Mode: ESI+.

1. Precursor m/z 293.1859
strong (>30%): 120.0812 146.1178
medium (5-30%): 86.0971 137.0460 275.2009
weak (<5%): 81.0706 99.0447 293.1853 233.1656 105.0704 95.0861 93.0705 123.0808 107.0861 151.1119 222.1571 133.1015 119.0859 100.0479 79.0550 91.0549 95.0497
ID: Ion C16H25N2O3+, likely [M+H]+ of C16H24N2O3; structure open. (p = 0.95). Retention time: 4.7 min.
Ranked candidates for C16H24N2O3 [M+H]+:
- COC(=O)C(CC(C)C)NC(=O)C(N)Cc1ccccc1 0.46
- COC(=O)C(Cc1ccccc1)NC(=O)C(N)CC(C)C 0.07
- CCC(C)C(NC(=O)C(N)Cc1ccccc1)C(=O)OC (in silico) 0.03
- something else 0.44
Fragment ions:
- 293.1853: precursor
- 146.1178: C7H16NO2+
- 120.0812: C8H10N+
- 99.0447: C5H7O2+
- 86.0971: C5H12N+
- 81.0706: C6H9+

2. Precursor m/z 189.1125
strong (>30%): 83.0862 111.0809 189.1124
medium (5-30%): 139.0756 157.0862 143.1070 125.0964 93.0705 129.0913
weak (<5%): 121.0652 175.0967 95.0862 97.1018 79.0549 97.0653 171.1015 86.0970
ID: The ion is C9H17O4+. (p = 1.00). Retention time: 5.1 min.
Fragment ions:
- 189.1124: precursor
- 157.0862: C8H13O3+ loss of CH4O
- 143.1070: C8H15O2+ loss of CH2O2
- 139.0756: C8H11O2+ loss of CH6O2
- 129.0913: C7H13O2+ loss of C2H4O2
- 125.0964: C8H13O+ loss of CH2O2 + H2O
- 121.0652: C8H9O+ loss of CH8O3
- 111.0809: C7H11O+ loss of C2H6O3
- 93.0705: C7H9+ loss of C2H8O4
- 83.0862: C6H11+

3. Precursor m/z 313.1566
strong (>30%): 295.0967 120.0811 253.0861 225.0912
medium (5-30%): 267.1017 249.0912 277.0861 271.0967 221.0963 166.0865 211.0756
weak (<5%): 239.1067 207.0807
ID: No confident match or formula. Retention time: 4.8 min.

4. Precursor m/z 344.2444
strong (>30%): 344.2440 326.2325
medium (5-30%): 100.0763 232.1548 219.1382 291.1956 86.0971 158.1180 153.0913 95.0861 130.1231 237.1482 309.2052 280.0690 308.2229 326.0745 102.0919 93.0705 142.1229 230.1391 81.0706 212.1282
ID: Tentative composition C18H34NO5+. (p = 0.83). Retention time: 4.7 min.
Fragment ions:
- 344.2440: precursor
- 326.2325: C18H32NO4+ loss of H2O
- 309.2052: C18H29O4+ loss of H2O + NH3
- 308.2229: C18H30NO3+ loss of 2 H2O
- 291.1956: C18H27O3+ loss of 2 H2O + NH3
- 232.1548: C11H22NO4+
- 230.1391: C11H20NO4+
- 212.1282: C11H18NO3+
- 158.1180: C8H16NO2+
- 153.0913: C9H13O2+
- 142.1229: C8H16NO+
- 130.1231: C7H16NO+
- 102.0919: C5H12NO+
- 100.0763: C5H10NO+
- 95.0861: C7H11+
- 93.0705: C7H9+
- 86.0971: C5H12N+
- 81.0706: C6H9+

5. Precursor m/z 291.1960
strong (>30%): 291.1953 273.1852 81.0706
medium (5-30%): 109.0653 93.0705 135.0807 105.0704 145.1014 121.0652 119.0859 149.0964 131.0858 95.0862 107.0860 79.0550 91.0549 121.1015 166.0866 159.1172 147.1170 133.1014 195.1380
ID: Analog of 8-[3-oxo-2-[(E)-pent-2-enyl]cyclopenten-1-yl]octanoic acid (CCC=CCC1=C(CCCCCCCC(=O)O)CCC1=O); mass difference -2.0157, -H2. That gives C18H26O3 ([M+H]+). Reads as two fewer hydrogens (one more ring or double bond). The scaffold is a hypothesis. Retention time: 5.0 min.
Fragment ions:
- 291.1953: precursor
- 273.1852: C18H25O2+ loss of H2O
- 159.1172: C12H15+
- 149.0964: C10H13O+
- 147.1170: C11H15+
- 145.1014: C11H13+
- 135.0807: C9H11O+
- 133.1014: C10H13+
- 131.0858: C10H11+
- 121.1015: C9H13+
- 121.0652: C8H9O+
- 119.0859: C9H11+
- 109.0653: C7H9O+
- 107.0860: C8H11+
- 105.0704: C8H9+
- 95.0862: C7H11+
- 93.0705: C7H9+
- 91.0549: C7H7+
- 81.0706: C6H9+
- 79.0550: C6H7+

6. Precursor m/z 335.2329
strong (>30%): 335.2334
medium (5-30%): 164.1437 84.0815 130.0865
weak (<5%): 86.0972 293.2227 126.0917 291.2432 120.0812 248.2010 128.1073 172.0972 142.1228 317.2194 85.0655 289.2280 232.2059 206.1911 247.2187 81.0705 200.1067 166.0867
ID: Ion C19H31N2O3+, likely [M+H]+ of C19H30N2O3; structure open. (p = 0.82). Retention time: 4.7 min.
Fragment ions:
- 335.2334: precursor
- 293.2227: C17H29N2O2+ loss of C2H2O
- 291.2432: C18H31N2O+ loss of CO2
- 289.2280: C18H29N2O+ loss of CH2O2
- 248.2010: C16H26NO+ loss of C3H5NO2
- 247.2187: C16H27N2+ loss of C3H4O3
- 232.2059: C16H26N+
- 206.1911: C14H24N+
- 172.0972: C8H14NO3+
- 166.0867: C9H12NO2+
- 164.1437: C11H18N+
- 142.1228: C8H16NO+
- 130.0865: C6H12NO2+
- 128.1073: C7H14NO+
- 126.0917: C7H12NO+
- 120.0812: C8H10N+
- 86.0972: C5H12N+
- 85.0655: C5H9O+
- 84.0815: C5H10N+
- 81.0705: C6H9+

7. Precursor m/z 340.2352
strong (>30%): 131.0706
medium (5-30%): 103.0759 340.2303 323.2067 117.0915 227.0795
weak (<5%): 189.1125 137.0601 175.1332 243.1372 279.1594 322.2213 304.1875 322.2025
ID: Ion C15H34NO7+, likely [M+NH4]+ of C15H30O7; structure open. (p = 0.97). Retention time: 4.8 min.
Ranked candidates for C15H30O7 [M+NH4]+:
- CC(O)COC(C)COC(C)COC(C)COC(C)C(=O)O (in silico) 0.16
- something else 0.84
Fragment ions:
- 340.2303: precursor
- 323.2067: C15H31O7+ loss of NH3
- 131.0706: C6H11O3+
- 117.0915: C6H13O2+
- 103.0759: C5H11O2+

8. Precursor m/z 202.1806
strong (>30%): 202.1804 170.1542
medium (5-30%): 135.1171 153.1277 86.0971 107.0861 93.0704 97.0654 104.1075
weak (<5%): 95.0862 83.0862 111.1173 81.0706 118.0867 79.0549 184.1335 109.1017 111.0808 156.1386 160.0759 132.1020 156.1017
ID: Ion C11H24NO2+, likely [M+H]+ of C11H23NO2; structure open. (p = 0.98). Retention time: 4.6 min.
Fragment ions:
- 202.1804: precursor
- 170.1542: C10H20NO+ loss of CH4O
- 153.1277: C10H17O+ loss of CH7NO
- 135.1171: C10H15+ loss of CH9NO2
- 111.1173: C8H15+ loss of C3H9NO2
- 107.0861: C8H11+ loss of C3H13NO2
- 104.1075: C5H14NO+ loss of C6H10O
- 97.0654: C6H9O+
- 95.0862: C7H11+
- 93.0704: C7H9+
- 86.0971: C5H12N+
- 83.0862: C6H11+
- 81.0706: C6H9+

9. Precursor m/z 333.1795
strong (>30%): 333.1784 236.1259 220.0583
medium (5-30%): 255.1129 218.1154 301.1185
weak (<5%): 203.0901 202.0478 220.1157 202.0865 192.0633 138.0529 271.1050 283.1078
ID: Ion C16H26N2NaO4+, likely [M+Na]+ of C16H26N2O4; structure open. (p = 0.98). Retention time: 5.0 min.
Ranked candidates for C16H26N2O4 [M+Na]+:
- O=C(CCC(=O)N1CCCC1C(=O)O)NC1CCCCCC1 0.17
- something else 0.83
Fragment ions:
- 333.1784: precursor
- 236.1259: C11H19NNaO3+ loss of C5H7NO
- 220.0583: C9H11NNaO4+
- 218.1154: C11H17NNaO2+
- 202.0478: C9H9NNaO3+

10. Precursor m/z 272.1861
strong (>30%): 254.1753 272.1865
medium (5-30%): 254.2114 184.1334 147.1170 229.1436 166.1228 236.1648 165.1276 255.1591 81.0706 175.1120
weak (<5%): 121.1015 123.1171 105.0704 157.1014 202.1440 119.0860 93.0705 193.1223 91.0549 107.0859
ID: The ion is C14H26NO4+. (p = 0.97). Retention time: 4.6 min.
Fragment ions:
- 272.1865: precursor
- 255.1591: C14H23O4+ loss of NH3
- 254.1753: C14H24NO3+ loss of H2O
- 236.1648: C14H22NO2+ loss of 2 H2O
- 229.1436: C12H21O4+ loss of C2H5N
- 184.1334: C10H18NO2+ loss of C4H8O2
- 175.1120: C12H15O+ loss of C2H11NO3
- 166.1228: C10H16NO+
- 165.1276: C11H17O+
- 147.1170: C11H15+
- 121.1015: C9H13+
- 81.0706: C6H9+

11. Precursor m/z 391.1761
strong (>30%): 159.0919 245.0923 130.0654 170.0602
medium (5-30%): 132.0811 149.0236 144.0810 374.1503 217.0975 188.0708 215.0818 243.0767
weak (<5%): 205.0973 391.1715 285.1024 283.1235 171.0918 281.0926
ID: [M+H]+, C22H22N4O3, NC(Cc1c[nH]c2ccccc12)C(=O)NC(Cc1c[nH]c2ccccc12)C(=O)O, H-trp-trp-oh [level 2]. Retention time: 4.7 min.
Fragment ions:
- 374.1503: C22H20N3O3+ loss of NH3
- 285.1024: C19H13N2O+
- 283.1235: C20H15N2+
- 281.0926: C16H13N2O3+
- 245.0923: C13H13N2O3+
- 243.0767: C13H11N2O3+
- 217.0975: C12H13N2O2+
- 215.0818: C12H11N2O2+
- 205.0973: C11H13N2O2+ (piece *NC(Cc1c[nH]c2ccccc12)C(=O)O)
- 188.0708: C11H10NO2+ (piece *C(Cc1c[nH]c2ccccc12)C(=O)O)
- 171.0918: C11H11N2+
- 170.0602: C11H8NO+
- 159.0919: C10H11N2+ tryptophan immonium
- 149.0236: C8H5O3+
- 144.0810: C10H10N+
- 132.0811: C9H10N+ (piece *Cc1c[nH]c2ccccc12)
- 130.0654: C9H8N+ indolylmethyl (quinolinium)

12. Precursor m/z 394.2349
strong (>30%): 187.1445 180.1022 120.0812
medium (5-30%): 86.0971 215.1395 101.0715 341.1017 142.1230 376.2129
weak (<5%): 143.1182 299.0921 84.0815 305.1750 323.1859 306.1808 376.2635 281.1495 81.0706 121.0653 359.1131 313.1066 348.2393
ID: Ion C20H32N3O5+, likely [M+H]+ of C20H31N3O5; structure open. (p = 0.97). Retention time: 4.7 min.
Ranked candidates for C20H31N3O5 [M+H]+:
- COC(=O)C(Cc1ccccc1)NC(=O)C(CC(C)C)NC(=O)C(N)C(C)O (in silico) 0.12
- CCC(C)C(NC(=O)C(N)C(C)O)C(=O)NC(Cc1ccccc1)C(=O)OC (in silico) 0.05
- something else 0.83
Fragment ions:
- 215.1395: C10H19N2O3+
- 187.1445: C9H19N2O2+
- 180.1022: C10H14NO2+
- 143.1182: C7H15N2O+
- 142.1230: C8H16NO+
- 120.0812: C8H10N+
- 101.0715: C4H9N2O+
- 86.0971: C5H12N+

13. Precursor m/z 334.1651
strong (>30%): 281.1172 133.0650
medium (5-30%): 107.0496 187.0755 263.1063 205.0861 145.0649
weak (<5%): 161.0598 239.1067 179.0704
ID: The ion is C18H24NO5+. (p = 1.00). Retention time: 4.6 min.
Fragment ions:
- 281.1172: C18H17O3+ loss of 2 H2O + NH3
- 263.1063: C18H15O2+ loss of H9NO3
- 239.1067: C16H15O2+ loss of C2H9NO3
- 205.0861: C12H13O3+
- 187.0755: C12H11O2+
- 161.0598: C10H9O2+
- 145.0649: C10H9O+
- 133.0650: C9H9O+
- 107.0496: C7H7O+

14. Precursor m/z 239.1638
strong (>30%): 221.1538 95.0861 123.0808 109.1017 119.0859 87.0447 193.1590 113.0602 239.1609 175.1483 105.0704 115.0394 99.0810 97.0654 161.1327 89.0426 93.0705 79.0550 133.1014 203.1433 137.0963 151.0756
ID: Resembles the [M+H-H2O]+ spectrum of 5-hydroxyculmorin (CC1(C)C(O)CCC2(C)C3C(O)CC2(C)C(O)C31, m/z 237.1849); the precursor differs by +O -CH2. That gives C14H23O3+. Treat the relationship as a lead only. Retention time: 4.7 min.
Fragment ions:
- 221.1538: C14H21O2+ loss of H2O
- 203.1433: C14H19O+ loss of 2 H2O
- 193.1590: C13H21O+ loss of CH2O2
- 175.1483: C13H19+ loss of CH2O2 + H2O
- 161.1327: C12H17+ loss of C2H6O3
- 151.0756: C9H11O2+ loss of C5H12O
- 137.0963: C9H13O+
- 133.1014: C10H13+
- 123.0808: C8H11O+
- 119.0859: C9H11+
- 113.0602: C6H9O2+
- 109.1017: C8H13+
- 105.0704: C8H9+
- 99.0810: C6H11O+
- 97.0654: C6H9O+
- 95.0861: C7H11+
- 93.0705: C7H9+
- 87.0447: C4H7O2+
- 79.0550: C6H7+

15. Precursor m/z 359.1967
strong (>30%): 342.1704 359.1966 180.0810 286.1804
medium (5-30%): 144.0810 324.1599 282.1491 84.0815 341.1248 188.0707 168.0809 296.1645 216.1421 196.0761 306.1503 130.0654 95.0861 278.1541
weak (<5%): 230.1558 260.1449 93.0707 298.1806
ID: Tentative composition C20H27N2O4+. (p = 0.78). Retention time: 5.0 min.
Fragment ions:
- 359.1966: precursor
- 342.1704: C20H24NO4+ loss of NH3
- 324.1599: C20H22NO3+ loss of H2O + NH3
- 306.1503: C20H20NO2+ loss of 2 H2O + NH3
- 296.1645: C19H22NO2+ loss of CH5NO2
- 286.1804: C18H24NO2+ loss of C2H3NO2
- 282.1491: C18H20NO2+ loss of C2H7NO2
- 278.1541: C19H20NO+ loss of CH7NO3
- 230.1558: C15H20NO+
- 196.0761: C13H10NO+
- 188.0707: C11H10NO2+
- 180.0810: C13H10N+
- 168.0809: C12H10N+
- 144.0810: C10H10N+
- 130.0654: C9H8N+
- 95.0861: C7H11+
- 84.0815: C5H10N+

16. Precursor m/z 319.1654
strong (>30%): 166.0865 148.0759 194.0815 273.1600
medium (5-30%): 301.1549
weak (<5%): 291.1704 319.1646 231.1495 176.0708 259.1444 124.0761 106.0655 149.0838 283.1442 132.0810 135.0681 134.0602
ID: Ion C17H23N2O4+, likely [M+H]+ of C17H22N2O4; structure open. (p = 0.95). Retention time: 5.0 min.
Fragment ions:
- 319.1646: precursor
- 301.1549: C17H21N2O3+ loss of H2O
- 291.1704: C16H23N2O3+ loss of CO
- 273.1600: C16H21N2O2+ loss of CH2O2
- 259.1444: C15H19N2O2+ loss of C2H4O2
- 231.1495: C14H19N2O+ loss of C3H4O3
- 194.0815: C10H12NO3+
- 176.0708: C10H10NO2+
- 166.0865: C9H12NO2+
- 148.0759: C9H10NO+
- 124.0761: C7H10NO+

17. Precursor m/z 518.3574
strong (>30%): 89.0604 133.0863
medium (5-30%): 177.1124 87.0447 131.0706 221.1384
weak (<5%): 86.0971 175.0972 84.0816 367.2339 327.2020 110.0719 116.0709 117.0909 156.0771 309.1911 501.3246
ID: Ion C23H52NO11+, likely [M+NH4]+ of C23H48O11; structure open. Class: Organooxygen compounds. (p = 0.94). Retention time: 4.7 min.
Fragment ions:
- 221.1384: C10H21O5+
- 177.1124: C8H17O4+
- 133.0863: C6H13O3+
- 131.0706: C6H11O3+
- 89.0604: C4H9O2+
- 87.0447: C4H7O2+

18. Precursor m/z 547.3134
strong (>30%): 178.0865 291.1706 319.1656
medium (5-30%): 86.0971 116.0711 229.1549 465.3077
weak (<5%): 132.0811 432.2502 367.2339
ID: Ion C28H43N4O7+, likely [M+H]+ of C28H42N4O7; structure open. (p = 0.94). Retention time: 5.1 min.
Fragment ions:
- 465.3077: C24H41N4O5+ loss of C4H2O2
- 319.1656: C17H23N2O4+
- 291.1706: C16H23N2O3+
- 229.1549: C11H21N2O3+
- 178.0865: C10H12NO2+
- 132.0811: C9H10N+
- 116.0711: C5H10NO2+
- 86.0971: C5H12N+

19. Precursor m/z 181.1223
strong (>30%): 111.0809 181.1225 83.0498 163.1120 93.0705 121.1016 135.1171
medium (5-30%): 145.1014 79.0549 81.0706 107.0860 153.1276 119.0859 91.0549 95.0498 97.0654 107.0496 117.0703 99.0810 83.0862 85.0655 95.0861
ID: The ion is C11H17O2+. (p = 1.00). Retention time: 5.0 min.
Fragment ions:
- 181.1225: precursor
- 163.1120: C11H15O+ loss of H2O
- 153.1276: C10H17O+ loss of CO
- 145.1014: C11H13+ loss of 2 H2O
- 135.1171: C10H15+ loss of CH2O2
- 121.1016: C9H13+ loss of C2H4O2
- 119.0859: C9H11+ loss of C2H6O2
- 117.0703: C9H9+ loss of C2H8O2
- 111.0809: C7H11O+ loss of C4H6O
- 107.0860: C8H11+ loss of C3H6O2
- 107.0496: C7H7O+ loss of C4H10O
- 99.0810: C6H11O+ loss of C5H6O
- 97.0654: C6H9O+ loss of C5H8O
- 95.0861: C7H11+ loss of C4H6O2
- 95.0498: C6H7O+ loss of C5H10O
- 93.0705: C7H9+ loss of C4H8O2
- 91.0549: C7H7+ loss of C4H10O2
- 85.0655: C5H9O+ loss of C6H8O
- 83.0862: C6H11+ loss of C5H6O2
- 83.0498: C5H7O+ loss of C6H10O
- 81.0706: C6H9+
- 79.0549: C6H7+

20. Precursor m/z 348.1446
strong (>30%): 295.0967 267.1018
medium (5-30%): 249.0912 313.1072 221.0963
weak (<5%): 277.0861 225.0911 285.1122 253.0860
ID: The ion is C18H22NO6+. (p = 0.99). Retention time: 4.9 min.
Fragment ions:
- 313.1072: C18H17O5+ loss of H2O + NH3
- 295.0967: C18H15O4+ loss of 2 H2O + NH3
- 277.0861: C18H13O3+ loss of H9NO3
- 267.1018: C17H15O3+ loss of CH7NO3
- 249.0912: C17H13O2+ loss of CH9NO4
- 221.0963: C16H13O+

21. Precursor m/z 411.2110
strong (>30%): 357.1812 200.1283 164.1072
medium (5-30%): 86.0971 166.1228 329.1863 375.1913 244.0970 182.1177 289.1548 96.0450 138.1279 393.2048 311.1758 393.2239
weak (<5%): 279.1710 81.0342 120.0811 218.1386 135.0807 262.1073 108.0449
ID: Ion C20H31N2O7+, likely [M+H]+ of C20H30N2O7; structure open. (p = 0.96). Retention time: 4.6 min.
Fragment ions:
- 393.2048: C20H29N2O6+ loss of H2O
- 375.1913: C20H27N2O5+ loss of 2 H2O
- 357.1812: C20H25N2O4+ loss of 3 H2O
- 329.1863: C19H25N2O3+ loss of CH6O4
- 311.1758: C19H23N2O2+
- 289.1548: C16H21N2O3+
- 279.1710: C15H23N2O3+
- 200.1283: C10H18NO3+
- 182.1177: C10H16NO2+
- 166.1228: C10H16NO+
- 164.1072: C10H14NO+
- 138.1279: C9H16N+
- 120.0811: C8H10N+
- 96.0450: C5H6NO+
- 86.0971: C5H12N+
- 81.0342: C5H5O+

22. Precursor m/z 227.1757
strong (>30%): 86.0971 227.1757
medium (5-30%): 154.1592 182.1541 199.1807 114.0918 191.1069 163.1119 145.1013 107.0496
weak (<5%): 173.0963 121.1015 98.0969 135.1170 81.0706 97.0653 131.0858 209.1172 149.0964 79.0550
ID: Ion C12H23N2O2+, likely [M+H]+ of C12H22N2O2; structure open. (p = 0.95). Retention time: 4.8 min.
Ranked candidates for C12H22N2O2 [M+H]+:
- Cyclo(L-leucyl-leucyl), CC(C)CC1NC(=O)C(CC(C)C)NC1=O 0.51
- Cyclo-(Leu-Ile), CCC(C)C1N=C(O)C(CC(C)C)N=C1O 0.04
- something else 0.45
Fragment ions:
- 227.1757: precursor
- 199.1807: C11H23N2O+ loss of CO
- 182.1541: C11H20NO+ loss of CH3NO
- 163.1119: C11H15O+ loss of CH8N2O
- 154.1592: C10H20N+ loss of C2H3NO2
- 145.1013: C11H13+ loss of CH10N2O2
- 121.1015: C9H13+
- 114.0918: C6H12NO+
- 107.0496: C7H7O+
- 86.0971: C5H12N+

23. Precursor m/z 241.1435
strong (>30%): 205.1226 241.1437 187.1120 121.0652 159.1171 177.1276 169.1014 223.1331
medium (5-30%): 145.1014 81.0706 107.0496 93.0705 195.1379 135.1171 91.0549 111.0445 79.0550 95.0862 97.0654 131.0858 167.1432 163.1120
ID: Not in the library, but it fragments like Isolactarorufin (CC1(C)CC2C(C1)C(C)(O)C13CC1(COC3=O)C2O) offset by -26.0157 = -C2H2. So [M+H]+ of C13H20O4. Treat the relationship as a lead only. Retention time: 4.9 min.
Fragment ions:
- 241.1437: precursor
- 223.1331: C13H19O3+ loss of H2O
- 205.1226: C13H17O2+ loss of 2 H2O
- 195.1379: C12H19O2+ loss of CH2O2
- 187.1120: C13H15O+ loss of 3 H2O
- 177.1276: C12H17O+ loss of CH2O2 + H2O
- 169.1014: C13H13+ loss of H8O4
- 163.1120: C11H15O+ loss of C2H6O3
- 159.1171: C12H15+ loss of CH6O4
- 145.1014: C11H13+ loss of C2H8O4
- 135.1171: C10H15+
- 131.0858: C10H11+
- 121.0652: C8H9O+
- 107.0496: C7H7O+
- 95.0862: C7H11+
- 93.0705: C7H9+
- 91.0549: C7H7+
- 81.0706: C6H9+
- 79.0550: C6H7+

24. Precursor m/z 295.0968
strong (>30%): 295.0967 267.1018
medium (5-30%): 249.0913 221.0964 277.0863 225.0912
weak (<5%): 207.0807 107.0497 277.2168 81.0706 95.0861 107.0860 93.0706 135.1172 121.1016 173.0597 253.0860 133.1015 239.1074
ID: The ion is C18H15O4+. (p = 1.00). Retention time: 4.9 min.
Fragment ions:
- 295.0967: precursor
- 277.0863: C18H13O3+ loss of H2O
- 267.1018: C17H15O3+ loss of CO
- 249.0913: C17H13O2+ loss of CH2O2
- 225.0912: C15H13O2+ loss of C3H2O2
- 221.0964: C16H13O+ loss of C2H2O3
- 207.0807: C15H11O+ loss of C3H4O3
- 107.0497: C7H7O+

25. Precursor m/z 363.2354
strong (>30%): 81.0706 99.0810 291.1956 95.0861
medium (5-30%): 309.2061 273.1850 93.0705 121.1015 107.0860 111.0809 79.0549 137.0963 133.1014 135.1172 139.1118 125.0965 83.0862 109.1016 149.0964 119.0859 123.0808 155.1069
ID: Ion C18H35O7+, likely [M+H]+ of C18H34O7; structure open. (p = 0.94). Retention time: 4.6 min.
Fragment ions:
- 309.2061: C18H29O4+ loss of 3 H2O
- 291.1956: C18H27O3+ loss of H8O4
- 273.1850: C18H25O2+ loss of H10O5
- 155.1069: C9H15O2+
- 149.0964: C10H13O+
- 139.1118: C9H15O+
- 137.0963: C9H13O+
- 135.1172: C10H15+
- 133.1014: C10H13+
- 125.0965: C8H13O+
- 123.0808: C8H11O+
- 121.1015: C9H13+
- 119.0859: C9H11+
- 111.0809: C7H11O+
- 109.1016: C8H13+
- 107.0860: C8H11+
- 99.0810: C6H11O+
- 95.0861: C7H11+
- 93.0705: C7H9+
- 83.0862: C6H11+
- 81.0706: C6H9+
- 79.0549: C6H7+

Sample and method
Sample origin: Mus musculus
Acquired on: Q Exactive
Study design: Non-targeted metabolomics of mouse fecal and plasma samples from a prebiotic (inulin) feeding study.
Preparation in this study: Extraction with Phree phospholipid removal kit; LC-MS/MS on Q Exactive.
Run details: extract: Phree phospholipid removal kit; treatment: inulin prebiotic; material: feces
Title: Plasma and Fecal Samples
